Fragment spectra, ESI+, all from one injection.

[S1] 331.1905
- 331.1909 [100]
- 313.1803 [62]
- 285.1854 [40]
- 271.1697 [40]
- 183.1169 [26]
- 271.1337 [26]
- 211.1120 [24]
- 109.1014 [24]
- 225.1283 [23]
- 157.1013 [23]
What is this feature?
The ion is C20H27O4+. (p = 1.00). Observed at 577 s.
Peaks:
- 109.1014 C8H13+
- 157.1013 C12H13+ (loss of C8H14O4)
- 183.1169 C14H15+ (loss of C6H12O4)
- 211.1120 C15H15O+ (loss of C5H12O3)
- 225.1283 C16H17O+ (loss of C4H10O3)
- 271.1337 C17H19O3+ (loss of C3H8O)
- 271.1697 C18H23O2+ (loss of C2H4O2)
- 285.1854 C19H25O2+ (loss of CH2O2)
- 313.1803 C20H25O3+ (loss of H2O)
- 331.1909 C20H27O4+ (precursor)

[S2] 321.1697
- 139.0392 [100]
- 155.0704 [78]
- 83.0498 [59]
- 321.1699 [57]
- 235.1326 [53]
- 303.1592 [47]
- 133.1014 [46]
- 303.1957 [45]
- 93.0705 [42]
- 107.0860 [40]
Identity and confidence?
The ion is C18H25O5+. (p = 1.00). Observed at 577 s.
Peaks:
- 83.0498 C5H7O+
- 93.0705 C7H9+
- 107.0860 C8H11+
- 133.1014 C10H13+ (loss of C8H12O5)
- 139.0392 C7H7O3+ (loss of C11H18O2)
- 155.0704 C8H11O3+ (loss of C10H14O2)
- 235.1326 C14H19O3+ (loss of C4H6O2)
- 303.1592 C18H23O4+ (loss of H2O)
- 321.1699 C18H25O5+ (precursor)

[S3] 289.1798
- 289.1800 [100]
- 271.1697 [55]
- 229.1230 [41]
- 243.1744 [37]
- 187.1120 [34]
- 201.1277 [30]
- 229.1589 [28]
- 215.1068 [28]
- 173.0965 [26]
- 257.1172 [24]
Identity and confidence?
The ion is C18H25O3+. (p = 1.00). Observed at 579 s.
Peaks:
- 173.0965 C12H13O+ (loss of C6H12O2)
- 187.1120 C13H15O+ (loss of C5H10O2)
- 201.1277 C14H17O+ (loss of C4H8O2)
- 215.1068 C14H15O2+ (loss of C4H10O)
- 229.1230 C15H17O2+ (loss of C3H8O)
- 229.1589 C16H21O+ (loss of C2H4O2)
- 243.1744 C17H23O+ (loss of CH2O2)
- 271.1697 C18H23O2+ (loss of H2O)
- 289.1800 C18H25O3+ (precursor)

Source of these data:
Source given for the study: environmental samples
Acquired on: Q Exactive
Preparation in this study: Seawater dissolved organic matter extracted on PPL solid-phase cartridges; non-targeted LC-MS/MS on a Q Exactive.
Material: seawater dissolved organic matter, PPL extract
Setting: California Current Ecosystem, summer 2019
Extract: PPL solid-phase extraction
Title: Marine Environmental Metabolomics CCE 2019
